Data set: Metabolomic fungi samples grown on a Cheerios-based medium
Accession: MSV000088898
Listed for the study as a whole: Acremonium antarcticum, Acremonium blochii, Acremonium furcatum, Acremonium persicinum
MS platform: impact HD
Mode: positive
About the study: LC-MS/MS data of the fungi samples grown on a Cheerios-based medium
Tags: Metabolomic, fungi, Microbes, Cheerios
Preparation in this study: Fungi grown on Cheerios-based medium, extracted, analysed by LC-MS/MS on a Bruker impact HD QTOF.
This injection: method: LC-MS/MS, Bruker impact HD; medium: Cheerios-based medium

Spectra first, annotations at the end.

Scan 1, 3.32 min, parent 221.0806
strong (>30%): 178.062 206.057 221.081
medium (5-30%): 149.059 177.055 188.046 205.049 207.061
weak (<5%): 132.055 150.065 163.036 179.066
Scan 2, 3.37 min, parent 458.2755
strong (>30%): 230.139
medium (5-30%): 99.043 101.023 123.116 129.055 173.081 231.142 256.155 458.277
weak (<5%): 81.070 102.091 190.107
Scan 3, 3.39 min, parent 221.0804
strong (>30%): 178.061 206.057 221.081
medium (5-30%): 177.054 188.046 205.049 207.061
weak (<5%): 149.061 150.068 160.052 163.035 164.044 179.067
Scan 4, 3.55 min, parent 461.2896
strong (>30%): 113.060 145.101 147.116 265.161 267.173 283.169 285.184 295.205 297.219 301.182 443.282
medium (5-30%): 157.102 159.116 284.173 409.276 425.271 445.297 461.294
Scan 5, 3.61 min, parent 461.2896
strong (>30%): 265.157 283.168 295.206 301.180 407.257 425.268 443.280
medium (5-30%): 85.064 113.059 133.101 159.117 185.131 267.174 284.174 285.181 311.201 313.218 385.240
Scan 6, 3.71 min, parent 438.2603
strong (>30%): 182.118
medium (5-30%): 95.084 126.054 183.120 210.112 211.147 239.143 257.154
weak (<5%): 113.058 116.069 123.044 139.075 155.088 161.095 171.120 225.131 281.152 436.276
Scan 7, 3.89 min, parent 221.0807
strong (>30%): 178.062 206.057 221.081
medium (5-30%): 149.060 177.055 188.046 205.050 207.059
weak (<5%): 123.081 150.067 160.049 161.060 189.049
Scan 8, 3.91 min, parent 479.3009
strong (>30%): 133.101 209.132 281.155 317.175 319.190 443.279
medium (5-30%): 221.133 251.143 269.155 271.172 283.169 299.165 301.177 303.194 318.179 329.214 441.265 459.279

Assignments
1 (221.0806): Assigned ions: 205.049 C11H9O4+, 177.055 C10H9O3+, 149.059 C9H9O2+. [M+H]+ of C12H12O4. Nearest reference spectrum Eugenitin, COc1cc2oc(C)cc(=O)c2c(O)c1C; the fit is partial, so an isomer is as likely.
2 (458.2755): C23H40NO8+; most likely C23H39NO8 as [M+H]+. No structure assigned. Class: Carboxylic acids and derivatives.
Candidates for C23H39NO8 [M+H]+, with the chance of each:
- CCOC(=O)CCC(=O)OCCN1C(C)(C)CC(OC(=O)CCC(=O)OCC)CC1(C)C (in silico) (22%)
- none of these (78%)
3 (221.0804): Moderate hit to Eugenitin, COc1cc2oc(C)cc(=O)c2c(O)c1C; C12H12O4 as [M+H]+. The formula is firmer than the structure. (Organoheterocyclic compounds > Benzopyrans)
4 (461.2896): Composition C27H41O6+; not identified further.
5 (461.2896): Composition C27H41O6+; not identified further.
6 (438.2603): Not annotated.
7 (221.0807): Main product ions: 177.055 C10H9O3+, 161.060 C10H9O2+, 149.060 C9H9O2+. C12H12O4, [M+H]+: Eugenitin or an isomer (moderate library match). COc1cc2oc(C)cc(=O)c2c(O)c1C. Belongs to Benzopyrans.
8 (479.3009): Composition C27H43O7+; not identified further.
Candidates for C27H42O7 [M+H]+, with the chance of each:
- CC(C)(O)CCC(=O)C(C)(O)C1CCC2(O)C3=CC(=O)C4CC(O)C(O)CC4(C)C3CCC12C (15%)
- delta-25(27)-pentrogenin, C=C1CCC2(OC1)OC1CC3C4CCC5(O)C(O)C(O)C(O)C(O)C5(C)C4CCC3(C)C1C2C (5%)
- CC(C)(O)CCC(O)C(C)(O)C1CCC2(O)C3=CC(=O)C4CC(O)C(=O)CC4(C)C3CCC12C (4%)
- none of these (76%)
